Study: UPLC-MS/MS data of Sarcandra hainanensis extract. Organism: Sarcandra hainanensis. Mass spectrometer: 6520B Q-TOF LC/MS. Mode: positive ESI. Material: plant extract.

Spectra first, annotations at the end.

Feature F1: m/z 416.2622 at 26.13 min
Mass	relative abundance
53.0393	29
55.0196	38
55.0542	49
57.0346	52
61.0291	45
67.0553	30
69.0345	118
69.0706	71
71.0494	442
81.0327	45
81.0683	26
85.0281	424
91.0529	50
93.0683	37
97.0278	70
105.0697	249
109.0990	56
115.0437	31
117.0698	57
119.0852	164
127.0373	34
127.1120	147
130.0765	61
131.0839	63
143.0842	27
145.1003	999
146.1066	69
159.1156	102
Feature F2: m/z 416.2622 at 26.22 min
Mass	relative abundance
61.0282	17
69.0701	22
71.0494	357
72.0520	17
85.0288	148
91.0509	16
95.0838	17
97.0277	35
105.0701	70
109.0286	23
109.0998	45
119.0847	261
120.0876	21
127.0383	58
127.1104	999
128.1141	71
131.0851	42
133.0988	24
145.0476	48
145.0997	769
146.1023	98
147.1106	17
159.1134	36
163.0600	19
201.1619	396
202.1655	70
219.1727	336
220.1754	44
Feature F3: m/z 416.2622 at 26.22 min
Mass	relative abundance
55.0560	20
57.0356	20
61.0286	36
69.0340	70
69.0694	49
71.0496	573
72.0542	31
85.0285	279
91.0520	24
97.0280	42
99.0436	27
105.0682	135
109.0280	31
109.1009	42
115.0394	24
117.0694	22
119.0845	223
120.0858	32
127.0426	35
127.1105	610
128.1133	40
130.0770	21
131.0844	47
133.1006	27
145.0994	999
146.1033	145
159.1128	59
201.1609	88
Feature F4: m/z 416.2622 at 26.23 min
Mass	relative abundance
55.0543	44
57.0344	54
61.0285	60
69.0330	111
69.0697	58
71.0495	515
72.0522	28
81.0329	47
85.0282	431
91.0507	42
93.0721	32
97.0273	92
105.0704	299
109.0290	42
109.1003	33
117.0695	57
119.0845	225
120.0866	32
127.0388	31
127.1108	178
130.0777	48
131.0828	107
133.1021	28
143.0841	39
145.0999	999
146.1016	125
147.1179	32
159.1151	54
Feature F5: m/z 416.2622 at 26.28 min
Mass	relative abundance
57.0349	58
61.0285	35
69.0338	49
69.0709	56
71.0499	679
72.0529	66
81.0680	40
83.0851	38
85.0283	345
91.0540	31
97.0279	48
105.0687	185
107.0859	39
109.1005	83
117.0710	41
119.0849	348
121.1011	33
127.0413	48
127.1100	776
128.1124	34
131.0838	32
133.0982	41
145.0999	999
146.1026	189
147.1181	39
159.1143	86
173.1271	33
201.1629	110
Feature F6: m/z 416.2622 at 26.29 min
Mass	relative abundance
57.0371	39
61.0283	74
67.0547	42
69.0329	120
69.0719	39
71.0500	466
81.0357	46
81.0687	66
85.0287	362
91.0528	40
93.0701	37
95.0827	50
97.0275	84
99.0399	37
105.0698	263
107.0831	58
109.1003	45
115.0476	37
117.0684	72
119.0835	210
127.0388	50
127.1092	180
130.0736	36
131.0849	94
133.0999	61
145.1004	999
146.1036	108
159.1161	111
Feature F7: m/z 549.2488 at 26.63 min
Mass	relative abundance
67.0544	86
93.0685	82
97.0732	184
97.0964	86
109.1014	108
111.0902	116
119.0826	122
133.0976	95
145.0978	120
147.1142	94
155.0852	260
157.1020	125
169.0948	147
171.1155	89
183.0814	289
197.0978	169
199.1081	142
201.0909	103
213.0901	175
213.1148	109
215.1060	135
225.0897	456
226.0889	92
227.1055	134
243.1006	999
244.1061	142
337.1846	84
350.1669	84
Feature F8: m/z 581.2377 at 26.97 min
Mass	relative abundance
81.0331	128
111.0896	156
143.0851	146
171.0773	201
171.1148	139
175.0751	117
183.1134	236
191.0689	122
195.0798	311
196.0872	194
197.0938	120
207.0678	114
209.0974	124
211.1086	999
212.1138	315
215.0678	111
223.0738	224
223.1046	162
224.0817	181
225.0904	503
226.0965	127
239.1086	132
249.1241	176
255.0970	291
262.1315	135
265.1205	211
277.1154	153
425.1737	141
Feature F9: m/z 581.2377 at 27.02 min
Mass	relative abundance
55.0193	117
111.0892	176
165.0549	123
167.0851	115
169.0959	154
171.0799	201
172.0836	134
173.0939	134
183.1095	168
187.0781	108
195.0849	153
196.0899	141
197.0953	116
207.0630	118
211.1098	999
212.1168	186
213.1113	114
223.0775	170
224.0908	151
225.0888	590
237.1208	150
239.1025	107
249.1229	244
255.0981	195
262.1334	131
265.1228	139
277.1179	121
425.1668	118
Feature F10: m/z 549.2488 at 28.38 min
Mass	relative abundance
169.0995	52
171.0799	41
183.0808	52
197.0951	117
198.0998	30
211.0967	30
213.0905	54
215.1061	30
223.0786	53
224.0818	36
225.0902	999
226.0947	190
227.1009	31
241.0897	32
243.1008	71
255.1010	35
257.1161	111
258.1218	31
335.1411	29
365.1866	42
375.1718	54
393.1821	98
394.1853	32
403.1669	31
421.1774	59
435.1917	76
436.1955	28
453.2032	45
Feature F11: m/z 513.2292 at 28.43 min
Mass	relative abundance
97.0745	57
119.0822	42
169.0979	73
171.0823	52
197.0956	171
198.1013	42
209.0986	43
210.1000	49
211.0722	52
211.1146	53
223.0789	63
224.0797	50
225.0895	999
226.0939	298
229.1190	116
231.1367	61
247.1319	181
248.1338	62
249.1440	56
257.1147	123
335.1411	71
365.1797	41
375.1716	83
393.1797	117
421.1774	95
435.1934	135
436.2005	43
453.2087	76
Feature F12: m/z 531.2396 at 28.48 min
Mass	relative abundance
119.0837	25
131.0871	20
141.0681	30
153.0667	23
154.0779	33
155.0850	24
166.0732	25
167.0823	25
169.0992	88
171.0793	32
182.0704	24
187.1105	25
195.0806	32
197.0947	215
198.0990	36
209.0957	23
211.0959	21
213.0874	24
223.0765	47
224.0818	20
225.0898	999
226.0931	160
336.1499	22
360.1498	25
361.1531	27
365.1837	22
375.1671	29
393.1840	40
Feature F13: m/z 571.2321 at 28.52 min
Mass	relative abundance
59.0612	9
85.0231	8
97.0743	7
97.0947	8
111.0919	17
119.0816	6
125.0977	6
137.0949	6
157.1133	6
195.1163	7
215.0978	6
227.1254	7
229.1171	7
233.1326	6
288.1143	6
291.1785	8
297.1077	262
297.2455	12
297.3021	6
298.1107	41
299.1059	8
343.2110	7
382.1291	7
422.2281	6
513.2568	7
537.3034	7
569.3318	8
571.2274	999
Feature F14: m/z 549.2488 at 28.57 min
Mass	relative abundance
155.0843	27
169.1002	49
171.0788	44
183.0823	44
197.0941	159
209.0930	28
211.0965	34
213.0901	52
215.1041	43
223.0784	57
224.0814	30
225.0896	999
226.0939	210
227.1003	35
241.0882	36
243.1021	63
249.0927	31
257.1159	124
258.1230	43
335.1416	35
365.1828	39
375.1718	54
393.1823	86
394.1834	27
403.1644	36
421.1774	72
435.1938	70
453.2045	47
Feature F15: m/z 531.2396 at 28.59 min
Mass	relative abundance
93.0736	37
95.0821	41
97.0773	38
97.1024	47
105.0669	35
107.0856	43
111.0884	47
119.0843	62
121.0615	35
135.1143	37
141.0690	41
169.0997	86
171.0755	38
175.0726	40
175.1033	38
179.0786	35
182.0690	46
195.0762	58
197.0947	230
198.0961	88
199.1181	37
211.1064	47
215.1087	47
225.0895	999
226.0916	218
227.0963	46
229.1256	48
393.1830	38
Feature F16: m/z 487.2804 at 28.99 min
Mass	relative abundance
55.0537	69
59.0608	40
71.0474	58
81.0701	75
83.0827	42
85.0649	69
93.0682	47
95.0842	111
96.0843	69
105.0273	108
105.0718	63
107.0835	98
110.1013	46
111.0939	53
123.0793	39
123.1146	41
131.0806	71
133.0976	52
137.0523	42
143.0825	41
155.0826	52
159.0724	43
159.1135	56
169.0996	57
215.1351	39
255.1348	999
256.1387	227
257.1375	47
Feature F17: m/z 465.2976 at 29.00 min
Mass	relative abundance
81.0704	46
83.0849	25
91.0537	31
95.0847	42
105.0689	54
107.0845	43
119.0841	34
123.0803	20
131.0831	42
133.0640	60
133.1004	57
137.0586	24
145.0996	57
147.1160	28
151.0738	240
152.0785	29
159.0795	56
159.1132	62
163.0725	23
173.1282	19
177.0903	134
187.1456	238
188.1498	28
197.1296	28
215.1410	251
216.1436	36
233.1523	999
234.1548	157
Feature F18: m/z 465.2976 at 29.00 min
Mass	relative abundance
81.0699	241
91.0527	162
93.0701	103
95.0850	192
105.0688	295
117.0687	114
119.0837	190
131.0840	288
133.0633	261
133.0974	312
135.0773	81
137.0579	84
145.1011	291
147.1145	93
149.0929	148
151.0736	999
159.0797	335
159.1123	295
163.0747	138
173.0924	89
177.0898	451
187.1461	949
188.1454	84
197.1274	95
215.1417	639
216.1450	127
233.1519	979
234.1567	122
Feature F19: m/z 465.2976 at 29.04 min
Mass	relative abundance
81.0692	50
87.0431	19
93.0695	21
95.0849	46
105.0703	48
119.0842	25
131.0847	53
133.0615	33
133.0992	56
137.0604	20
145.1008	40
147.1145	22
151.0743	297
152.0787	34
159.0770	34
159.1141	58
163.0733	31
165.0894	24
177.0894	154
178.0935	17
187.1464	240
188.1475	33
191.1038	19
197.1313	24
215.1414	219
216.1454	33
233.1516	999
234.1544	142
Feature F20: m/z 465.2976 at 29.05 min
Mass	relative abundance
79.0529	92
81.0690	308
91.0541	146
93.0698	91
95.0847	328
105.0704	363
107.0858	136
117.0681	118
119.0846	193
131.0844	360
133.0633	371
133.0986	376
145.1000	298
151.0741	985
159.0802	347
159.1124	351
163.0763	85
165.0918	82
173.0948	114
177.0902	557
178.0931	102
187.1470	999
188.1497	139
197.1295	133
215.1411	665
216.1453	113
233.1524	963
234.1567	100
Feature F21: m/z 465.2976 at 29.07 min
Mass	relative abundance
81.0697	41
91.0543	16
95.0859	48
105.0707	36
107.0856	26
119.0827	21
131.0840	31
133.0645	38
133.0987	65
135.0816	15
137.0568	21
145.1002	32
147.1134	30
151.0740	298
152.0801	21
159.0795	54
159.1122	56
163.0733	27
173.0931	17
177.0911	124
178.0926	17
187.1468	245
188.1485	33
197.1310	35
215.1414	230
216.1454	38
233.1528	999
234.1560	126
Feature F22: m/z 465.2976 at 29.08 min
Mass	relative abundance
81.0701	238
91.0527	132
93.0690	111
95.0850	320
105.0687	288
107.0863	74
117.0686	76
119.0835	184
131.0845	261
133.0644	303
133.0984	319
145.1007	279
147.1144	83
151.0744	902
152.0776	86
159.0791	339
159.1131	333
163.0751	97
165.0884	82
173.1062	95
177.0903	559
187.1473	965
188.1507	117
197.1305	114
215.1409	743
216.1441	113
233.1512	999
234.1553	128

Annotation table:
F1 (416.2622): Likely formula C21H34O7 ([M+NH4]+, ion C21H38NO7+). Confidence 0.99.
Assigned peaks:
  55.0542 C4H7+
  61.0291 C2H5O2+
  69.0706 C5H9+
  71.0494 C4H7O+
  81.0327 C5H5O+
  85.0281 C4H5O2+
  91.0529 C7H7+
  97.0278 C5H5O2+
  105.0697 C8H9+
  117.0698 C9H9+
  119.0852 C9H11+
  127.1120 C8H15O+
  131.0839 C10H11+
  145.1003 C11H13+
  159.1156 C12H15+
F2 (416.2622): Likely formula C21H34O7 ([M+NH4]+, ion C21H38NO7+). Class: Prenol lipids.
Assigned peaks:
  71.0494 C4H7O+
  85.0288 C4H5O2+
  105.0701 C8H9+
  109.0998 C8H13+
  119.0847 C9H11+
  127.0383 C6H7O3+
  127.1104 C8H15O+
  131.0851 C10H11+
  145.0476 C6H9O4+
  145.0997 C11H13+
  201.1619 C15H21+
  219.1727 C15H23O+
F3 (416.2622): Likely formula C21H34O7 ([M+NH4]+, ion C21H38NO7+).
Assigned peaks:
  69.0340 C4H5O+
  69.0694 C5H9+
  71.0496 C4H7O+
  85.0285 C4H5O2+
  97.0280 C5H5O2+
  105.0682 C8H9+
  109.1009 C8H13+
  119.0845 C9H11+
  127.1105 C8H15O+
  131.0844 C10H11+
  145.0994 C11H13+
F4 (416.2622): Likely formula C21H34O7 ([M+NH4]+, ion C21H38NO7+).
Assigned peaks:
  55.0543 C4H7+
  57.0344 C3H5O+
  61.0285 C2H5O2+
  69.0330 C4H5O+
  69.0697 C5H9+
  71.0495 C4H7O+
  81.0329 C5H5O+
  85.0282 C4H5O2+
  97.0273 C5H5O2+
  105.0704 C8H9+
  109.0290 C6H5O2+
  117.0695 C9H9+
  119.0845 C9H11+
  127.1108 C8H15O+
  145.0999 C11H13+
  159.1151 C12H15+
F5 (416.2622): Likely formula C21H34O7 ([M+NH4]+, ion C21H38NO7+). Confidence 0.98.
Assigned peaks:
  69.0338 C4H5O+
  71.0499 C4H7O+
  85.0283 C4H5O2+
  97.0279 C5H5O2+
  105.0687 C8H9+
  109.1005 C8H13+
  119.0849 C9H11+
  127.1100 C8H15O+
  145.0999 C11H13+
  201.1629 C15H21+
F6 (416.2622): Likely formula C21H34O7 ([M+NH4]+, ion C21H38NO7+). Confidence 0.99.
Assigned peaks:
  61.0283 C2H5O2+
  67.0547 C5H7+
  69.0329 C4H5O+
  71.0500 C4H7O+
  81.0687 C6H9+
  85.0287 C4H5O2+
  91.0528 C7H7+
  97.0275 C5H5O2+
  105.0698 C8H9+
  109.1003 C8H13+
  117.0684 C9H9+
  127.0388 C6H7O3+
  131.0849 C10H11+
  133.0999 C10H13+
  145.1004 C11H13+
  159.1161 C12H15+
F7 (549.2488): No confident match or formula.
F8 (581.2377): Unknown.
F9 (581.2377): No confident match or formula.
F10 (549.2488): Not annotated.
F11 (513.2292): No annotation.
F12 (531.2396): No confident match or formula.
F13 (571.2321): Unassigned.
F14 (549.2488): Not annotated.
F15 (531.2396): No confident match or formula.
F16 (487.2804): Ion formula C30H40NaO4+; adduct and structure open. This ion alone may not settle the call.
Assigned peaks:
  55.0537 C4H7+
  81.0701 C6H9+
  85.0649 C5H9O+
  95.0842 C7H11+
  169.0996 C13H13+
F17 (465.2976): Ion formula C30H41O4+; adduct and structure open.
Assigned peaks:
  81.0704 C6H9+
  95.0847 C7H11+
  105.0689 C8H9+
  107.0845 C8H11+
  133.0640 C9H9O+
  133.1004 C10H13+
  145.0996 C11H13+
  151.0738 C9H11O2+
  159.0795 C11H11O+
  177.0903 C11H13O2+
  215.1410 C15H19O+
  233.1523 C15H21O2+
F18 (465.2976): Ion formula C30H41O4+; adduct and structure open.
Assigned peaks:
  81.0699 C6H9+
  91.0527 C7H7+
  93.0701 C7H9+
  95.0850 C7H11+
  105.0688 C8H9+
  117.0687 C9H9+
  119.0837 C9H11+
  131.0840 C10H11+
  133.0633 C9H9O+
  137.0579 C8H9O2+
  145.1011 C11H13+
  151.0736 C9H11O2+
  159.0797 C11H11O+
  163.0747 C10H11O2+
  177.0898 C11H13O2+
  187.1461 C14H19+
  215.1417 C15H19O+
  233.1519 C15H21O2+
F19 (465.2976): Ion formula C30H41O4+; adduct and structure open.
Assigned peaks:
  81.0692 C6H9+
  95.0849 C7H11+
  105.0703 C8H9+
  131.0847 C10H11+
  133.0992 C10H13+
  145.1008 C11H13+
  151.0743 C9H11O2+
  177.0894 C11H13O2+
  187.1464 C14H19+
  215.1414 C15H19O+
  233.1516 C15H21O2+
F20 (465.2976): Ion formula C30H41O4+; adduct and structure open. Confidence 0.99.
Assigned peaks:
  79.0529 C6H7+
  81.0690 C6H9+
  91.0541 C7H7+
  93.0698 C7H9+
  95.0847 C7H11+
  105.0704 C8H9+
  107.0858 C8H11+
  117.0681 C9H9+
  119.0846 C9H11+
  131.0844 C10H11+
  133.0633 C9H9O+
  145.1000 C11H13+
  151.0741 C9H11O2+
  159.0802 C11H11O+
  173.0948 C12H13O+
  177.0902 C11H13O2+
  187.1470 C14H19+
  215.1411 C15H19O+
  233.1524 C15H21O2+
F21 (465.2976): Ion formula C30H41O4+; adduct and structure open.
Assigned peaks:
  81.0697 C6H9+
  95.0859 C7H11+
  151.0740 C9H11O2+
  159.0795 C11H11O+
  177.0911 C11H13O2+
  187.1468 C14H19+
  215.1414 C15H19O+
  233.1528 C15H21O2+
F22 (465.2976): Ion formula C30H41O4+; adduct and structure open.
Assigned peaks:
  81.0701 C6H9+
  91.0527 C7H7+
  93.0690 C7H9+
  95.0850 C7H11+
  105.0687 C8H9+
  117.0686 C9H9+
  131.0845 C10H11+
  133.0644 C9H9O+
  145.1007 C11H13+
  151.0744 C9H11O2+
  159.0791 C11H11O+
  163.0751 C10H11O2+
  177.0903 C11H13O2+
  187.1473 C14H19+
  197.1305 C15H17+
  215.1409 C15H19O+
  233.1512 C15H21O2+
